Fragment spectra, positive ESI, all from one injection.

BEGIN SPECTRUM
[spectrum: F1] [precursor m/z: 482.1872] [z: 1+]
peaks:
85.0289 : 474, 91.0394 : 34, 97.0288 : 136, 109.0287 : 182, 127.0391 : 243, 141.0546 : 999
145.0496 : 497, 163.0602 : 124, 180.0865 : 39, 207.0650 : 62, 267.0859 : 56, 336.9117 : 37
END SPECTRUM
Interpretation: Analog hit: Orcinol gentiobioside | Cc1cc(O)cc(OC2OC(COC3OC(CO)C(O)C(O)C3O)C(O)C(O)C2O)c1 | [M+NH4]+ | delta +15.9949 | +O. So [M+NH4]+ of C19H28O13. Probably an extra oxygen (hydroxylated or oxidized form); the site is not known. The link is tentative. Eluted at 114 s.
Annotated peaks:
85.0289: C4H5O2+
97.0288: C5H5O2+
109.0287: C6H5O2+
127.0391: C6H7O3+
141.0546: C7H9O3+
145.0496: C6H9O4+
163.0602: C6H11O5+
207.0650: C11H11O4+

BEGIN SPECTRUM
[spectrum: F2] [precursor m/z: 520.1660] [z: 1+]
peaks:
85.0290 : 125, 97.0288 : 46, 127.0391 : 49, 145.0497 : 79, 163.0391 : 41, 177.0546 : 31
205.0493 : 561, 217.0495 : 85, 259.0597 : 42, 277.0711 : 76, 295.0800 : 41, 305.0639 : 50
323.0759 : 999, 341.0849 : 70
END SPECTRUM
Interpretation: C21H30NO14+; most likely C21H26O14 as [M+NH4]+. No structure assigned. Eluted at 179 s.
Annotated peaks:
85.0290: C4H5O2+
97.0288: C5H5O2+
127.0391: C6H7O3+
145.0497: C6H9O4+
163.0391: C9H7O3+
205.0493: C11H9O4+
217.0495: C12H9O4+
259.0597: C14H11O5+
277.0711: C14H13O6+
323.0759: C15H15O8+ (C6H15NO6 lost)

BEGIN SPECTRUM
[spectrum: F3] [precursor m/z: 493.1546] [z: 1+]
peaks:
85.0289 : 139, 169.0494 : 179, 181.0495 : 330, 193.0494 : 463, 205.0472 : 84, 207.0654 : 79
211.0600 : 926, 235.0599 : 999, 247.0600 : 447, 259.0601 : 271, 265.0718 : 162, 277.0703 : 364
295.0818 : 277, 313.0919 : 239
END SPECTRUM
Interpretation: C20H29O14+; most likely C20H28O14 as [M+H]+. No structure assigned. Eluted at 194 s.
Annotated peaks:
85.0289: C4H5O2+
169.0494: C8H9O4+
181.0495: C9H9O4+
193.0494: C10H9O4+
207.0654: C11H11O4+
211.0600: C10H11O5+
235.0599: C12H11O5+
247.0600: C13H11O5+
259.0601: C14H11O5+
265.0718: C13H13O6+
295.0818: C14H15O7+ (C6H14O7 lost)
313.0919: C14H17O8+ (C6H12O6 lost)
Structure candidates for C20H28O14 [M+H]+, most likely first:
CC(=O)c1c(O)cc(O)c(C2OC(CO)C(O)C(O)C2O)c1OC1OC(CO)C(O)C(O)C1O (in silico) 5%
CC(=O)c1c(O)cc(OC2OC(CO)C(O)C(O)C2O)c(C2OC(CO)C(O)C(O)C2O)c1O (in silico) 4%
CC(=O)c1c(OC2OC(CO)C(O)C(O)C2O)cc(O)c(C2OC(CO)C(O)C(O)C2O)c1O 3%
other 88%

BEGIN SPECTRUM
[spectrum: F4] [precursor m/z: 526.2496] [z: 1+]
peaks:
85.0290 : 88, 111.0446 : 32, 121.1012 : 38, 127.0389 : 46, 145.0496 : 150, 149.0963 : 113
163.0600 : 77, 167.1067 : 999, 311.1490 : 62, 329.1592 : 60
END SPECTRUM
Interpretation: C22H40NO13+; most likely C22H36O13 as [M+NH4]+. No structure assigned. Eluted at 202 s.
Annotated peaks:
85.0290: C4H5O2+
127.0389: C6H7O3+
145.0496: C6H9O4+
149.0963: C10H13O+
163.0600: C6H11O5+
167.1067: C10H15O2+
329.1592: C16H25O7+ (C6H15NO6 lost)

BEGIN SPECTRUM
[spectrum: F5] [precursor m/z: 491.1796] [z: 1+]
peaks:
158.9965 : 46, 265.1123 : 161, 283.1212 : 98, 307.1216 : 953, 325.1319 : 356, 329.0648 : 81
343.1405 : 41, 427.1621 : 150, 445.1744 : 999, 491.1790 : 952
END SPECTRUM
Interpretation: Not annotated. Eluted at 203 s.

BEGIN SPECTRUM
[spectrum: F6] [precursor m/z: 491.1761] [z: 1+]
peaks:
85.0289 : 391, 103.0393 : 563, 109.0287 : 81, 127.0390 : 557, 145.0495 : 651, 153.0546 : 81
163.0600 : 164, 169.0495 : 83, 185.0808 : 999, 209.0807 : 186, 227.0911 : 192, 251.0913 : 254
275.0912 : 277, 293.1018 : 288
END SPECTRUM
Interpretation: The ion is C21H31O13+. Likely class: Saccharolipids. Eluted at 262 s.
Annotated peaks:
85.0289: C4H5O2+
103.0393: C4H7O3+
109.0287: C6H5O2+
127.0390: C6H7O3+
145.0495: C6H9O4+
153.0546: C8H9O3+
163.0600: C6H11O5+
169.0495: C8H9O4+
185.0808: C9H13O4+
209.0807: C11H13O4+
227.0911: C11H15O5+
251.0913: C13H15O5+
293.1018: C15H17O6+ (C6H14O7 lost)

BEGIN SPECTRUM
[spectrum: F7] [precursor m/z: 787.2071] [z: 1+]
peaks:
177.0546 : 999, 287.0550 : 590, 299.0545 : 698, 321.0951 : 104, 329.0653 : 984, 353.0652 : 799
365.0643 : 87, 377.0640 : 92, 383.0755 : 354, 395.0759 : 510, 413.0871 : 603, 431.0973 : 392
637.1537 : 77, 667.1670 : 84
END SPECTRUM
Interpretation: COc1cc(C=CC(=O)OCC2OC(OC3C(c4c(O)cc5oc(-c6ccc(O)c(O)c6)cc(=O)c5c4O)OC(CO)C(O)C3O)C(O)C(O)C2O)ccc1O or a close isomer (C37H38O19, [M+H]+). Eluted at 268 s.
Annotated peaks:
177.0546: C10H9O3+
287.0550: C15H11O6+
299.0545: C16H11O6+
329.0653: C17H13O7+
353.0652: C19H13O7+
383.0755: C20H15O8+
395.0759: C21H15O8+
413.0871: C21H17O9+
431.0973: C21H19O10+
637.1537: C32H29O14+ (C5H10O5 lost)
667.1670: C33H31O15+ (C4H8O4 lost)
Structure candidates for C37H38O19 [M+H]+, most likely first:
COc1cc(C=CC(=O)OCC2OC(OC3C(c4c(O)cc5oc(-c6ccc(O)c(O)c6)cc(=O)c5c4O)OC(CO)C(O)C3O)C(O)C(O)C2O)ccc1O 19%
7-O-(6-feruoylglucosyl)isoorientin, COc1cc(C=CC(=O)OCC2OC(Oc3cc4oc(-c5ccc(O)c(O)c5)cc(=O)c4c(O)c3C3OC(CO)C(O)C(O)C3O)C(O)C(O)C2O)ccc1O 8%
other 73%

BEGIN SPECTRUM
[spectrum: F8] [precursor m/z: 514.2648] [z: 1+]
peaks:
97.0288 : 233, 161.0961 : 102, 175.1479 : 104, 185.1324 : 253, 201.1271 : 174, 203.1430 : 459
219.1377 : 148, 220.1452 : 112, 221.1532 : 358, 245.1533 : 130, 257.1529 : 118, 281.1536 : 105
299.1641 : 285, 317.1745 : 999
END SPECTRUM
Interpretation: C25H40NO10+; most likely C25H36O10 as [M+NH4]+. No structure assigned. Eluted at 268 s.
Annotated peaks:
97.0288: C5H5O2+
161.0961: C11H13O+
175.1479: C13H19+
185.1324: C14H17+
201.1271: C14H17O+
203.1430: C14H19O+
219.1377: C14H19O2+
220.1452: C14H20O2+•
221.1532: C14H21O2+
245.1533: C16H21O2+
257.1529: C17H21O2+
281.1536: C19H21O2+
317.1745: C19H25O4+ (C6H15NO6 lost)

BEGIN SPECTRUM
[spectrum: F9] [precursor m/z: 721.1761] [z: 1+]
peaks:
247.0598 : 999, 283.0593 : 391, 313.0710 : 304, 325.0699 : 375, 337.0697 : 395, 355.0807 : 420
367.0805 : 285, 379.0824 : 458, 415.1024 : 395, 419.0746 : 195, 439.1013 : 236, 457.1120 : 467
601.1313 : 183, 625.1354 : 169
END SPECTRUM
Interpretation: C36H33O16+; most likely C36H32O16 as [M+H]+. No structure assigned. Eluted at 270 s.
Annotated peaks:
247.0598: C13H11O5+
283.0593: C16H11O5+
313.0710: C17H13O6+
325.0699: C18H13O6+
337.0697: C19H13O6+
355.0807: C19H15O7+
367.0805: C20H15O7+
379.0824: C21H15O7+
415.1024: C21H19O9+
439.1013: C23H19O9+
457.1120: C23H21O10+
625.1354: C34H25O12+ (C2H8O4 lost)

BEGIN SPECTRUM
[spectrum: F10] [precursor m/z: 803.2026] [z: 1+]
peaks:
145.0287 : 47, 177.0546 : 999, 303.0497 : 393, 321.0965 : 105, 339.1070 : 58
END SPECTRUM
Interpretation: The ion is C37H39O20+. Eluted at 281 s.
Annotated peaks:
145.0287: C9H5O2+
177.0546: C10H9O3+
303.0497: C15H11O7+
321.0965: C16H17O7+
339.1070: C16H19O8+

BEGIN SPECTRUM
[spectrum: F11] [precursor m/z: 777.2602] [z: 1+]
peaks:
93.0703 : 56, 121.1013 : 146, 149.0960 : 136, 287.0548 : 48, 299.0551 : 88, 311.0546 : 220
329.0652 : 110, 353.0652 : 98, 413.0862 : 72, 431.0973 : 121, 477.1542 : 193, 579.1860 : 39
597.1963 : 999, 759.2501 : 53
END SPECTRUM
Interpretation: C37H45O18+; most likely C37H44O18 as [M+H]+. No structure assigned. Eluted at 292 s.
Annotated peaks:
93.0703: C7H9+
121.1013: C9H13+
149.0960: C10H13O+
287.0548: C15H11O6+
299.0551: C16H11O6+
311.0546: C17H11O6+
329.0652: C17H13O7+
353.0652: C19H13O7+
413.0862: C21H17O9+
431.0973: C21H19O10+
477.1542: C27H25O8+
597.1963: C31H33O12+ (C6H12O6 lost)
759.2501: C37H43O17+ (H2O lost)

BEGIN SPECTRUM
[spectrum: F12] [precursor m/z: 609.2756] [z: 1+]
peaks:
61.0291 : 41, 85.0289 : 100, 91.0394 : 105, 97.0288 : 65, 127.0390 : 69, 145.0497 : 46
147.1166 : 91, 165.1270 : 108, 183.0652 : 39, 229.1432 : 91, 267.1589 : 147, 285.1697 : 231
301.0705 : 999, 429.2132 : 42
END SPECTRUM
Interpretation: The ion is C27H45O15+. Eluted at 292 s.
Annotated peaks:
61.0291: C2H5O2+
85.0289: C4H5O2+
91.0394: C3H7O3+
97.0288: C5H5O2+
127.0390: C6H7O3+
145.0497: C6H9O4+
147.1166: C11H15+
165.1270: C11H17O+
229.1432: C12H21O4+
267.1589: C15H23O4+
285.1697: C15H25O5+
301.0705: C16H13O6+
429.2132: C21H33O9+ (C6H12O6 lost)

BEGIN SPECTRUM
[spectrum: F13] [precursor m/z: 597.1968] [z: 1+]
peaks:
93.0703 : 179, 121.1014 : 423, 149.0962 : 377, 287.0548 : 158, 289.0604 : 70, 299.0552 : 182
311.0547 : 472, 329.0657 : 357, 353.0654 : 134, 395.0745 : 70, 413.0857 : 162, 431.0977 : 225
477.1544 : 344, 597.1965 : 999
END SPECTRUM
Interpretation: C31H33O12+; most likely C31H32O12 as [M+H]+. No structure assigned. Eluted at 292 s.
Annotated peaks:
93.0703: C7H9+
121.1014: C9H13+
149.0962: C10H13O+
287.0548: C15H11O6+
299.0552: C16H11O6+
311.0547: C17H11O6+
329.0657: C17H13O7+
353.0654: C19H13O7+
413.0857: C21H17O9+ (C10H16O3 lost)
431.0977: C21H19O10+ (C10H14O2 lost)
477.1544: C27H25O8+ (C4H8O4 lost)
597.1965: precursor

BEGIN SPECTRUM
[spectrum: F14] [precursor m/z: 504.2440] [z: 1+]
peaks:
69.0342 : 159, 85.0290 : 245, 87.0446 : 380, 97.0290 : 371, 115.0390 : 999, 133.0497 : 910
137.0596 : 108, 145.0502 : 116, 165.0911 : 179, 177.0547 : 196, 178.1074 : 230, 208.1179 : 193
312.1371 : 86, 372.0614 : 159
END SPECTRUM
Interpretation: The ion is C23H38NO11+. Eluted at 294 s.
Annotated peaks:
69.0342: C4H5O+
85.0290: C4H5O2+
87.0446: C4H7O2+
97.0290: C5H5O2+
115.0390: C5H7O3+
133.0497: C5H9O4+
137.0596: C8H9O2+
145.0502: C6H9O4+
165.0911: C10H13O2+
177.0547: C10H9O3+
178.1074: C7H16NO4+
208.1179: C8H18NO5+

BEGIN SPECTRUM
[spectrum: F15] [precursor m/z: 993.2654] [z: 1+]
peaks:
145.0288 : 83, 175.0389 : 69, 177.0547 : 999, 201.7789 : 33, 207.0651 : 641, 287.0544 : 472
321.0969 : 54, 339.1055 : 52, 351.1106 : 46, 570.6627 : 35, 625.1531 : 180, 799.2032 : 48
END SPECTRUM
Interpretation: C48H49O23+; most likely C48H48O23 as [M+H]+. No structure assigned. Likely class: Flavonoids. Eluted at 297 s.
Annotated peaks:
145.0288: C9H5O2+
175.0389: C10H7O3+
177.0547: C10H9O3+
207.0651: C11H11O4+
287.0544: C15H11O6+
321.0969: C16H17O7+
799.2032: C45H35O14+ (C3H14O9 lost)

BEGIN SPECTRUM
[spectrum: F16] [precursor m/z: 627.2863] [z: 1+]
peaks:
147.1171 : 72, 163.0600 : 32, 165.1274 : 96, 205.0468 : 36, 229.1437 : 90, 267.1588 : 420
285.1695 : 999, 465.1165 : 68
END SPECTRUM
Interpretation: The ion is C27H47O16+. Eluted at 299 s.
Annotated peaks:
147.1171: C11H15+
165.1274: C11H17O+
229.1437: C12H21O4+
267.1588: C15H23O4+
285.1695: C15H25O5+

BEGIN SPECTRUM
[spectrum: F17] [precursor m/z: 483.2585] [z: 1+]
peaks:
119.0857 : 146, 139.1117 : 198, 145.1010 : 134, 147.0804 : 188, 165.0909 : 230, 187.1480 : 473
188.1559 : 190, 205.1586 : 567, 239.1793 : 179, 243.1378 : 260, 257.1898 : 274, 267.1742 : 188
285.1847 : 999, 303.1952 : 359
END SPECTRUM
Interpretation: C25H39O9+; most likely C25H38O9 as [M+H]+. No structure assigned. Eluted at 301 s.
Annotated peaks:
119.0857: C9H11+
139.1117: C9H15O+
145.1010: C11H13+
147.0804: C10H11O+
165.0909: C10H13O2+
187.1480: C14H19+
188.1559: C14H20+•
205.1586: C14H21O+
239.1793: C18H23+
243.1378: C16H19O2+
257.1898: C18H25O+
285.1847: C19H25O2+ (C6H14O7 lost)
303.1952: C19H27O3+ (C6H12O6 lost)

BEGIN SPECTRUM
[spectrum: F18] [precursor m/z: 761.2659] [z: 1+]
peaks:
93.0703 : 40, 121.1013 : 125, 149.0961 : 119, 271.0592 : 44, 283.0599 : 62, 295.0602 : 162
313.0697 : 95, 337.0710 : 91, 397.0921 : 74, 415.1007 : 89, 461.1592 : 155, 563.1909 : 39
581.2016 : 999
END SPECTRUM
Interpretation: C37H45O17+; most likely C37H44O17 as [M+H]+. No structure assigned. Eluted at 303 s.
Annotated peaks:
121.1013: C9H13+
149.0961: C10H13O+
283.0599: C16H11O5+
295.0602: C17H11O5+
313.0697: C17H13O6+
337.0710: C19H13O6+
397.0921: C21H17O8+
461.1592: C27H25O7+
581.2016: C31H33O11+ (C6H12O6 lost)

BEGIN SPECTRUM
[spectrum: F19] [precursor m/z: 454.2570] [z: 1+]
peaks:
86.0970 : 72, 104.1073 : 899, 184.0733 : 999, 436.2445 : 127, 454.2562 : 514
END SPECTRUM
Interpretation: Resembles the [M+H]+ spectrum of LPC 10:0 (m/z 412.2459); the precursor differs by +C2H2O. Formula C20H40NO8P, [M+H]+. The link is tentative. Eluted at 305 s.
Annotated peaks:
86.0970: C5H12N+
104.1073: C5H14NO+
184.0733: C5H15NO4P+
454.2562: precursor

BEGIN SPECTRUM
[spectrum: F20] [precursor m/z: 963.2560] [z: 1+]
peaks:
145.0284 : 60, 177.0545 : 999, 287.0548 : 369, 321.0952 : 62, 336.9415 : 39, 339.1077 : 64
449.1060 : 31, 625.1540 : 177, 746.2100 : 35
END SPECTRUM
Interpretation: C47H47O22+; most likely C47H46O22 as [M+H]+. No structure assigned. Eluted at 306 s.
Annotated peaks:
145.0284: C9H5O2+
177.0545: C10H9O3+
287.0548: C15H11O6+
339.1077: C16H19O8+
625.1540: C31H29O14+

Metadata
Species: Gleditsia triacanthos
MS platform: Orbitrap Fusion
Sample: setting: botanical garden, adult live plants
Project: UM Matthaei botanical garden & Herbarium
